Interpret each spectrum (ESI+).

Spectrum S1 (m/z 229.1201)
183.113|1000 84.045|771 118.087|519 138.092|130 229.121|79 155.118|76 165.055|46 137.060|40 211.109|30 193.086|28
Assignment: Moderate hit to Pyroglutamylvaline, CC(C)C(NC(=O)C1CCC(=O)N1)C(=O)O; C10H16N2O4 as [M+H]+. The formula is firmer than the structure. Class: Carboxylic acids and derivatives. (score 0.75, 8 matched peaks). RT = 2.3 min.
Fragment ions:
m/z 84.045 C4H6NO+
m/z 118.087 C5H12NO2+
m/z 138.092 C8H12NO+ loss of C2H5NO3
m/z 155.118 C8H15N2O+ loss of C2H2O3
m/z 183.113 C9H15N2O2+ loss of CH2O2
m/z 211.109 C10H15N2O3+ loss of H2O
m/z 229.121 C10H17N2O4+ precursor

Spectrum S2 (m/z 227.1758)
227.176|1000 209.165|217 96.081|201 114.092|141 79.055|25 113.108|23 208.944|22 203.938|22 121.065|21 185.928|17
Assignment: Composition C12H23N2O2+; not identified further. RT = 2.3 min.
Fragment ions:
m/z 79.055 C6H7+
m/z 96.081 C6H10N+
m/z 113.108 C6H13N2+
m/z 114.092 C6H12NO+
m/z 121.065 C8H9O+
m/z 209.165 C12H21N2O+ loss of H2O
m/z 227.176 C12H23N2O2+ precursor

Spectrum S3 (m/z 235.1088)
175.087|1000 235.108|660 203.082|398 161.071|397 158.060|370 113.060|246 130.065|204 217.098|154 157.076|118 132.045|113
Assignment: Composition C12H15N2O3+; not identified further. RT = 2.3 min.
Fragment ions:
m/z 113.060 C6H9O2+
m/z 130.065 C9H8N+
m/z 132.045 C8H6NO+
m/z 157.076 C10H9N2+ loss of C2H6O3
m/z 158.060 C10H8NO+ loss of C2H7NO2
m/z 161.071 C9H9N2O+ loss of C3H6O2
m/z 175.087 C10H11N2O+ loss of C2H4O2
m/z 203.082 C11H11N2O2+ loss of CH4O
m/z 217.098 C12H13N2O2+ loss of H2O
m/z 235.108 C12H15N2O3+ precursor

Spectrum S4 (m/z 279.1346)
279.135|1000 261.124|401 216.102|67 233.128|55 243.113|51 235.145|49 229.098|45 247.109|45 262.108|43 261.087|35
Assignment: Composition C14H19N2O4+; not identified further. RT = 2.4 min.
Fragment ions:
m/z 216.102 C13H14NO2+ loss of CH5NO2
m/z 229.098 C13H13N2O2+ loss of CH6O2
m/z 233.128 C13H17N2O2+ loss of CH2O2
m/z 235.145 C13H19N2O2+ loss of CO2
m/z 243.113 C14H15N2O2+ loss of 2 H2O
m/z 247.109 C13H15N2O3+ loss of CH4O
m/z 261.124 C14H17N2O3+ loss of H2O
m/z 262.108 C14H16NO4+ loss of NH3
m/z 279.135 C14H19N2O4+ precursor

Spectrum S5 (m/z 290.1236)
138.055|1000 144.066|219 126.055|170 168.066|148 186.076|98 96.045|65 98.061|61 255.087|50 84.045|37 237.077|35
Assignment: Composition C12H20NO7+; not identified further. Likely class: Organooxygen compounds. RT = 2.5 min.
Fragment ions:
m/z 96.045 C5H6NO+
m/z 98.061 C5H8NO+
m/z 126.055 C6H8NO2+
m/z 138.055 C7H8NO2+
m/z 144.066 C6H10NO3+
m/z 168.066 C8H10NO3+
m/z 186.076 C8H12NO4+
m/z 255.087 C12H15O6+ loss of H2O + NH3

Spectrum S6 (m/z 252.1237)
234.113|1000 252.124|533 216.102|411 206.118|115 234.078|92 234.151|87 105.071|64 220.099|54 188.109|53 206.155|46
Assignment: Composition C13H18NO4+; not identified further. RT = 2.5 min.
Fragment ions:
m/z 105.071 C8H9+
m/z 188.109 C12H14NO+ loss of CH2O2 + H2O
m/z 206.118 C12H16NO2+ loss of CH2O2
m/z 216.102 C13H14NO2+ loss of 2 H2O
m/z 220.099 C12H14NO3+ loss of CH4O
m/z 234.113 C13H16NO3+ loss of H2O
m/z 252.124 C13H18NO4+ precursor

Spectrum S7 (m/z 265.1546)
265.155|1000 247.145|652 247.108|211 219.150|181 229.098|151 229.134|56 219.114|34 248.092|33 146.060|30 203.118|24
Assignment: Composition C14H21N2O3+; not identified further. RT = 2.5 min.
Fragment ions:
m/z 146.060 C9H8NO+
m/z 219.114 C12H15N2O2+ loss of C2H6O
m/z 219.150 C13H19N2O+ loss of CH2O2
m/z 229.134 C14H17N2O+ loss of 2 H2O
m/z 247.145 C14H19N2O2+ loss of H2O
m/z 265.155 C14H21N2O3+ precursor

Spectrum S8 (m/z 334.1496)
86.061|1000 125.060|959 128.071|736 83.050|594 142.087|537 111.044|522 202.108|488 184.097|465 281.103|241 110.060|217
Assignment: Composition C14H24NO8+; not identified further. RT = 2.6 min.
Fragment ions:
m/z 83.050 C5H7O+
m/z 111.044 C6H7O2+
m/z 125.060 C7H9O2+
m/z 184.097 C9H14NO3+
m/z 202.108 C9H16NO4+
m/z 281.103 C14H17O6+ loss of 2 H2O + NH3

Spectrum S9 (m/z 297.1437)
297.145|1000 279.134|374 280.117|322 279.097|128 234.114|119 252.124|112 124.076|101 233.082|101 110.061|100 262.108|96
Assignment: Composition C14H21N2O5+; not identified further. RT = 2.6 min.
Fragment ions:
m/z 110.061 C6H8NO+
m/z 124.076 C7H10NO+
m/z 233.082 C13H13O4+ loss of CH8N2O
m/z 234.114 C13H16NO3+ loss of CH5NO2
m/z 252.124 C13H18NO4+ loss of CH3NO
m/z 262.108 C14H16NO4+ loss of H2O + NH3
m/z 279.134 C14H19N2O4+ loss of H2O
m/z 280.117 C14H18NO5+ loss of NH3
m/z 297.145 C14H21N2O5+ precursor

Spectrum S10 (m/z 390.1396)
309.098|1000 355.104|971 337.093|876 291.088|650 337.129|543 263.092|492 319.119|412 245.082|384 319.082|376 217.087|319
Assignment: C16H24NO10+; most likely C16H20O10 as [M+NH4]+. No structure assigned. RT = 2.6 min.
Fragment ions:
m/z 217.087 C13H13O3+
m/z 245.082 C14H13O4+
m/z 263.092 C14H15O5+
m/z 291.088 C15H15O6+ loss of CH9NO4
m/z 309.098 C15H17O7+ loss of CH7NO3
m/z 319.082 C16H15O7+ loss of H9NO3
m/z 337.093 C16H17O8+ loss of 2 H2O + NH3
m/z 355.104 C16H19O9+ loss of H2O + NH3

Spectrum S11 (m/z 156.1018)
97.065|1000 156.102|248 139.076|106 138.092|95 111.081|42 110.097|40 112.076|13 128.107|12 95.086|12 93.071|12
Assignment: Composition C8H14NO2+; not identified further. RT = 2.6 min.
Fragment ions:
m/z 97.065 C6H9O+ loss of C2H5NO
m/z 111.081 C7H11O+ loss of CH3NO
m/z 138.092 C8H12NO+ loss of H2O
m/z 139.076 C8H11O2+ loss of NH3
m/z 156.102 C8H14NO2+ precursor

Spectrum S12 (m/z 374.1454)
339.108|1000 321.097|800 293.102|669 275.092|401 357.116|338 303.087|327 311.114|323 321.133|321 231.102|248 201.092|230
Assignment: C16H24NO9+; most likely C16H20O9 as [M+NH4]+. No structure assigned. RT = 2.6 min.
Fragment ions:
m/z 201.092 C13H13O2+
m/z 231.102 C14H15O3+
m/z 275.092 C15H15O5+ loss of CH9NO4
m/z 293.102 C15H17O6+ loss of CH7NO3
m/z 303.087 C16H15O6+ loss of H9NO3
m/z 311.114 C15H19O7+ loss of CH5NO2
m/z 321.097 C16H17O7+ loss of 2 H2O + NH3
m/z 339.108 C16H19O8+ loss of H2O + NH3

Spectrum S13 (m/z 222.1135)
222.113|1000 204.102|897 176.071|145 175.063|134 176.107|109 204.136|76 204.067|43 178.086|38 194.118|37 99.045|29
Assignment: Composition C12H16NO3+; not identified further. RT = 2.7 min.
Fragment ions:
m/z 175.063 C10H9NO2+•
m/z 176.071 C10H10NO2+ loss of C2H6O
m/z 176.107 C11H14NO+ loss of CH2O2
m/z 178.086 C10H12NO2+ loss of C2H4O
m/z 194.118 C11H16NO2+ loss of CO
m/z 204.102 C12H14NO2+ loss of H2O
m/z 222.113 C12H16NO3+ precursor

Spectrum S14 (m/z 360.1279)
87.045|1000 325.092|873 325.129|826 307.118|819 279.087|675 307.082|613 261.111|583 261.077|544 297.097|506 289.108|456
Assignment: C15H22NO9+; most likely C15H18O9 as [M+NH4]+. No structure assigned. RT = 2.7 min.
Fragment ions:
m/z 87.045 C4H7O2+
m/z 261.077 C14H13O5+ loss of CH9NO4
m/z 279.087 C14H15O6+ loss of CH7NO3
m/z 297.097 C14H17O7+ loss of CH5NO2
m/z 307.082 C15H15O7+ loss of 2 H2O + NH3
m/z 325.092 C15H17O8+ loss of H2O + NH3

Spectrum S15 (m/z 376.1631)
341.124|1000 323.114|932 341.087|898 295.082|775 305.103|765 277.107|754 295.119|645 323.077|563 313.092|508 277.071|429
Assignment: C16H26NO9+; most likely C16H22O9 as [M+NH4]+. No structure assigned. RT = 2.7 min.
Fragment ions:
m/z 277.071 C14H13O6+ loss of C2H13NO3
m/z 277.107 C15H17O5+ loss of CH9NO4
m/z 295.082 C14H15O7+ loss of C2H11NO2
m/z 295.119 C15H19O6+ loss of CH7NO3
m/z 305.103 C16H17O6+ loss of H9NO3
m/z 313.092 C14H17O8+ loss of C2H9NO
m/z 323.114 C16H19O7+ loss of 2 H2O + NH3
m/z 341.124 C16H21O8+ loss of H2O + NH3

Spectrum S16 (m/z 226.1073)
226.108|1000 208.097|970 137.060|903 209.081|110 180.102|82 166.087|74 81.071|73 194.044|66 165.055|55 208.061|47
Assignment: C11H16NO4+; most likely C11H15NO4 as [M+H]+. No structure assigned. RT = 2.8 min.
Fragment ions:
m/z 81.071 C6H9+
m/z 137.060 C8H9O2+ loss of C3H7NO2
m/z 165.055 C9H9O3+ loss of C2H7NO
m/z 166.087 C9H12NO2+ loss of C2H4O2
m/z 180.102 C10H14NO2+ loss of CH2O2
m/z 208.097 C11H14NO3+ loss of H2O
m/z 209.081 C11H13O4+ loss of NH3
m/z 226.108 C11H16NO4+ precursor

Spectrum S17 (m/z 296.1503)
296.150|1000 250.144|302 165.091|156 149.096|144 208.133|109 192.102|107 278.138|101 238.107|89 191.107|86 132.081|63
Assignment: C15H22NO5+; most likely C15H21NO5 as [M+H]+. No structure assigned. RT = 2.8 min.
Fragment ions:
m/z 132.081 C9H10N+
m/z 149.096 C10H13O+
m/z 165.091 C10H13O2+
m/z 191.107 C12H15O2+
m/z 192.102 C11H14NO2+
m/z 208.133 C12H18NO2+ loss of C3H4O3
m/z 238.107 C12H16NO4+ loss of C3H6O
m/z 250.144 C14H20NO3+ loss of CH2O2
m/z 296.150 C15H22NO5+ precursor

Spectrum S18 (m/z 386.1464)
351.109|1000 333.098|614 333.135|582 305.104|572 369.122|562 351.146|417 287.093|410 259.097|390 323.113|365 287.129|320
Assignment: C17H24NO9+; most likely C17H20O9 as [M+NH4]+. No structure assigned. RT = 2.8 min.
Fragment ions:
m/z 259.097 C15H15O4+
m/z 287.093 C16H15O5+ loss of CH9NO4
m/z 305.104 C16H17O6+ loss of CH7NO3
m/z 323.113 C16H19O7+ loss of CH5NO2
m/z 333.098 C17H17O7+ loss of 2 H2O + NH3
m/z 351.109 C17H19O8+ loss of H2O + NH3
m/z 369.122 C17H21O9+ loss of NH3

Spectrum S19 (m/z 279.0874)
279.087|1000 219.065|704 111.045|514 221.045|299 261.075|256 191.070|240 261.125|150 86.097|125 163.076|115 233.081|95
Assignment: Formula C14H14O6 ([M+H]+), rings plus double bonds: 8. No structure assigned. RT = 2.9 min.
Fragment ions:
m/z 111.045 C6H7O2+
m/z 163.076 C10H11O2+
m/z 191.070 C11H11O3+ loss of C3H4O3
m/z 219.065 C12H11O4+ loss of C2H4O2
m/z 221.045 C11H9O5+ loss of C3H6O
m/z 233.081 C13H13O4+ loss of CH2O2
m/z 261.075 C14H13O5+ loss of H2O
m/z 279.087 C14H15O6+ precursor

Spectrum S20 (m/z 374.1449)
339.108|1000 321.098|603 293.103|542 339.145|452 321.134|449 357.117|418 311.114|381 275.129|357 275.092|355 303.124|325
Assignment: C16H24NO9+; most likely C16H20O9 as [M+NH4]+. No structure assigned. RT = 3.0 min.
Fragment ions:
m/z 275.092 C15H15O5+ loss of CH9NO4
m/z 293.103 C15H17O6+ loss of CH7NO3
m/z 311.114 C15H19O7+ loss of CH5NO2
m/z 321.098 C16H17O7+ loss of 2 H2O + NH3
m/z 339.108 C16H19O8+ loss of H2O + NH3

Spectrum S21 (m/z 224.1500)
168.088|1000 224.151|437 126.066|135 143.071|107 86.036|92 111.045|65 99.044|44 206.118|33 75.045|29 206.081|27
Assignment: C10H18N5O+; most likely C10H17N5O as [M+H]+. No structure assigned. Likely class: Triazines. RT = 3.0 min.
Possible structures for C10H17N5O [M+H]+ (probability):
49% CC(C)(C)Nc1nc(NC2CC2)nc(=O)[nH]1
4% C=CCOc1nc(N)nc(NC(C)(C)C)n1 (in silico)
47% something else
Fragment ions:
m/z 126.066 C5H8N3O+ loss of C5H10N2
m/z 168.088 C6H10N5O+ loss of C4H8
m/z 224.151 C10H18N5O+ precursor

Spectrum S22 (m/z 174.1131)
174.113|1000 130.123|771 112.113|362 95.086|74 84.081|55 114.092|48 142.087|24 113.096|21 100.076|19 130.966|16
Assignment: Composition C8H16NO3+; not identified further. May be an in-source fragment. RT = 3.1 min.
Fragment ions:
m/z 84.081 C5H10N+ loss of C3H6O3
m/z 95.086 C7H11+ loss of CH5NO3
m/z 112.113 C7H14N+ loss of CH2O3
m/z 114.092 C6H12NO+ loss of C2H4O2
m/z 130.123 C7H16NO+ loss of CO2
m/z 174.113 C8H16NO3+ precursor

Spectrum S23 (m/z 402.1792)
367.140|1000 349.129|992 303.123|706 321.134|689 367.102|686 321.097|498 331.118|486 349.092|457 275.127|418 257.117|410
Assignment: C18H28NO9+; most likely C18H24O9 as [M+NH4]+. No structure assigned. RT = 3.1 min.
Fragment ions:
m/z 257.117 C16H17O3+
m/z 303.123 C17H19O5+ loss of CH9NO4
m/z 321.097 C16H17O7+ loss of C2H11NO2
m/z 321.134 C17H21O6+ loss of CH7NO3
m/z 331.118 C18H19O6+ loss of H9NO3
m/z 349.129 C18H21O7+ loss of 2 H2O + NH3
m/z 367.140 C18H23O8+ loss of H2O + NH3

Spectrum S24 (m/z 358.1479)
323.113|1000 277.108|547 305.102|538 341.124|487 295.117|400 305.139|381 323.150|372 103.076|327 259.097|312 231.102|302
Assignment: C16H24NO8+; most likely C16H20O8 as [M+NH4]+. No structure assigned. RT = 3.1 min.
Fragment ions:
m/z 103.076 C5H11O2+
m/z 231.102 C14H15O3+
m/z 259.097 C15H15O4+ loss of CH9NO4
m/z 277.108 C15H17O5+ loss of CH7NO3
m/z 295.117 C15H19O6+ loss of CH5NO2
m/z 305.102 C16H17O6+ loss of 2 H2O + NH3
m/z 323.113 C16H19O7+ loss of H2O + NH3
m/z 341.124 C16H21O8+ loss of NH3

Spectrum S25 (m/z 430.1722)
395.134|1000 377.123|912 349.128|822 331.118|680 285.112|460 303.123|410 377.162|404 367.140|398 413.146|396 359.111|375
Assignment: C19H28NO10+; most likely C19H24O10 as [M+NH4]+. No structure assigned. RT = 3.1 min.
Fragment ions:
m/z 285.112 C17H17O4+
m/z 303.123 C17H19O5+
m/z 331.118 C18H19O6+ loss of CH9NO4
m/z 349.128 C18H21O7+ loss of CH7NO3
m/z 367.140 C18H23O8+ loss of CH5NO2
m/z 377.123 C19H21O8+ loss of 2 H2O + NH3
m/z 395.134 C19H23O9+ loss of H2O + NH3
m/z 413.146 C19H25O10+ loss of NH3

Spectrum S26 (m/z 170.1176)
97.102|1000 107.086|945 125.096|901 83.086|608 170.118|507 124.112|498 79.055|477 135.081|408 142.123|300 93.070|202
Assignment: Composition C9H16NO2+; not identified further. RT = 3.2 min.
Fragment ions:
m/z 79.055 C6H7+ loss of C3H9NO2
m/z 83.086 C6H11+ loss of C3H5NO2
m/z 93.070 C7H9+ loss of C2H7NO2
m/z 97.102 C7H13+ loss of C2H3NO2
m/z 107.086 C8H11+ loss of CH5NO2
m/z 124.112 C8H14N+ loss of CH2O2
m/z 125.096 C8H13O+ loss of CH3NO
m/z 135.081 C9H11O+ loss of H2O + NH3
m/z 142.123 C8H16NO+ loss of CO
m/z 170.118 C9H16NO2+ precursor

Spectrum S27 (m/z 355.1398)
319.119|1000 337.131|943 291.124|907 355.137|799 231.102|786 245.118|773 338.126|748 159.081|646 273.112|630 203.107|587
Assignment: C17H23O8+; most likely C17H22O8 as [M+H]+. No structure assigned. RT = 3.2 min.
Fragment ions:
m/z 159.081 C11H11O+
m/z 203.107 C13H15O2+
m/z 231.102 C14H15O3+
m/z 245.118 C15H17O3+
m/z 273.112 C16H17O4+ loss of CH6O4
m/z 291.124 C16H19O5+ loss of CH2O2 + H2O
m/z 319.119 C17H19O6+ loss of 2 H2O
m/z 337.131 C17H21O7+ loss of H2O
m/z 355.137 C17H23O8+ precursor

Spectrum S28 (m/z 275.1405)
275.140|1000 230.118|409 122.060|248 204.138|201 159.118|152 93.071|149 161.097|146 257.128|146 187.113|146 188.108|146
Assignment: Composition C15H19N2O3+; not identified further. RT = 3.2 min.
Fragment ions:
m/z 93.071 C7H9+
m/z 122.060 C7H8NO+
m/z 159.118 C12H15+
m/z 161.097 C11H13O+
m/z 187.113 C13H15O+ loss of C2H4N2O2
m/z 188.108 C12H14NO+ loss of C3H5NO2
m/z 204.138 C13H18NO+ loss of C2HNO2
m/z 230.118 C14H16NO2+ loss of CH3NO
m/z 257.128 C15H17N2O2+ loss of H2O
m/z 275.140 C15H19N2O3+ precursor

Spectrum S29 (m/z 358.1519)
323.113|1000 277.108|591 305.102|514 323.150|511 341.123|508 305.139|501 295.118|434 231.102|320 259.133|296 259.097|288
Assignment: C16H24NO8+; most likely C16H20O8 as [M+NH4]+. No structure assigned. RT = 3.2 min.
Fragment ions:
m/z 231.102 C14H15O3+
m/z 259.097 C15H15O4+ loss of CH9NO4
m/z 277.108 C15H17O5+ loss of CH7NO3
m/z 295.118 C15H19O6+ loss of CH5NO2
m/z 305.102 C16H17O6+ loss of 2 H2O + NH3
m/z 323.113 C16H19O7+ loss of H2O + NH3
m/z 341.123 C16H21O8+ loss of NH3

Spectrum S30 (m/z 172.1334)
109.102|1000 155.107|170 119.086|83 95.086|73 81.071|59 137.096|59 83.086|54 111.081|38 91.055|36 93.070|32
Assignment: C9H18NO2+; most likely C9H14O2 as [M+NH4]+. No structure assigned. RT = 3.3 min.
Fragment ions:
m/z 81.071 C6H9+ loss of C3H9NO2
m/z 83.086 C6H11+ loss of C3H7NO2
m/z 95.086 C7H11+ loss of C2H7NO2
m/z 109.102 C8H13+ loss of CH5NO2
m/z 119.086 C9H11+ loss of 2 H2O + NH3
m/z 137.096 C9H13O+ loss of H2O + NH3
m/z 155.107 C9H15O2+ loss of NH3

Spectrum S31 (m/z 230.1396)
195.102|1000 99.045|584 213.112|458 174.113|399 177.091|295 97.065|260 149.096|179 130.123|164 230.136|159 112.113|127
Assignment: Composition C11H20NO4+; not identified further. Likely class: Lactones. RT = 3.3 min.
Fragment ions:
m/z 97.065 C6H9O+
m/z 99.045 C5H7O2+
m/z 149.096 C10H13O+ loss of CH7NO3
m/z 174.113 C8H16NO3+ loss of C3H4O
m/z 177.091 C11H13O2+ loss of 2 H2O + NH3
m/z 195.102 C11H15O3+ loss of H2O + NH3
m/z 213.112 C11H17O4+ loss of NH3

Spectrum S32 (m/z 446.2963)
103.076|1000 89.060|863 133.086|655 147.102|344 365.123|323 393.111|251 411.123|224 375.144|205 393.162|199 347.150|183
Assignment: C19H44NO10+; most likely C19H40O10 as [M+NH4]+. No structure assigned. Likely class: Organooxygen compounds. RT = 3.3 min.
Possible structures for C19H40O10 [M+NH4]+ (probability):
25% nonaethylene glycol monomethyl ether, COCCOCCOCCOCCOCCOCCOCCOCCOCCO
75% something else
Fragment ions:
m/z 89.060 C4H9O2+
m/z 103.076 C5H11O2+
m/z 133.086 C6H13O3+
m/z 147.102 C7H15O3+

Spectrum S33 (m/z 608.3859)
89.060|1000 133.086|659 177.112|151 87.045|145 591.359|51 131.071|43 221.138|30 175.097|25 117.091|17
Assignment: Formula C26H54O14, ion [M+NH4]+. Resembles HO-PEG13-OH (OCCOCCOCCOCCOCCOCCOCCOCCOCCOCCOCCOCCOCCO) but not peak for peak; possibly an isomer. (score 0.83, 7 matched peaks). RT = 3.3 min.
Fragment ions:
m/z 87.045 C4H7O2+
m/z 89.060 C4H9O2+
m/z 117.091 C6H13O2+
m/z 133.086 C6H13O3+
m/z 177.112 C8H17O4+
m/z 221.138 C10H21O5+

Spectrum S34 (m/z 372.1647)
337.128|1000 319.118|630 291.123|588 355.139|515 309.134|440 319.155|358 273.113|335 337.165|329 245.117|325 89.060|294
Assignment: C17H26NO8+; most likely C17H22O8 as [M+NH4]+. No structure assigned. RT = 3.3 min.
Fragment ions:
m/z 89.060 C4H9O2+
m/z 245.117 C15H17O3+
m/z 273.113 C16H17O4+ loss of CH9NO4
m/z 291.123 C16H19O5+ loss of CH7NO3
m/z 309.134 C16H21O6+ loss of CH5NO2
m/z 319.118 C17H19O6+ loss of 2 H2O + NH3
m/z 337.128 C17H21O7+ loss of H2O + NH3
m/z 355.139 C17H23O8+ loss of NH3

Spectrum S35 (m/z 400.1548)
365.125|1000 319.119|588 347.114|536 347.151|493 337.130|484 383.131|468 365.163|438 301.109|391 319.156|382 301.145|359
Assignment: No confident match or formula. RT = 3.3 min

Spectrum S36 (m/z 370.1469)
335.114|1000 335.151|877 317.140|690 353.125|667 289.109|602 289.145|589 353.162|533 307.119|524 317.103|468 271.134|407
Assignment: Composition C17H24NO8+; not identified further. RT = 3.3 min.
Fragment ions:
m/z 289.109 C16H17O5+ loss of CH7NO3
m/z 307.119 C16H19O6+ loss of CH5NO2
m/z 317.103 C17H17O6+ loss of 2 H2O + NH3
m/z 335.114 C17H19O7+ loss of H2O + NH3
m/z 353.125 C17H21O8+ loss of NH3

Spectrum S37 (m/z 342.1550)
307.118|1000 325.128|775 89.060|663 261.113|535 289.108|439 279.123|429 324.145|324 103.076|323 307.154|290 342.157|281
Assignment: Composition C16H24NO7+; not identified further. RT = 3.3 min.
Fragment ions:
m/z 89.060 C4H9O2+
m/z 103.076 C5H11O2+
m/z 261.113 C15H17O4+ loss of CH7NO3
m/z 279.123 C15H19O5+ loss of CH5NO2
m/z 289.108 C16H17O5+ loss of 2 H2O + NH3
m/z 307.118 C16H19O6+ loss of H2O + NH3
m/z 324.145 C16H22NO6+ loss of H2O
m/z 325.128 C16H21O7+ loss of NH3
m/z 342.157 C16H24NO7+ precursor

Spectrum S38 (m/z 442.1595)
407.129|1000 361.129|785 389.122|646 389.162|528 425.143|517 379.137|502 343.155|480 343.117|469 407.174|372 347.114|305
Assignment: Not annotated. RT = 3.3 min

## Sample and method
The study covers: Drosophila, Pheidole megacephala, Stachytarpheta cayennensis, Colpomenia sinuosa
Acquired on: Q Exactive
This injection: extract: methanol (100%); latitude and longitude as deposited: 21.64 N, 158.07 W; method: C18 reverse phase, positive mode, Q Exactive; material: seawater dissolved organic matter
Study: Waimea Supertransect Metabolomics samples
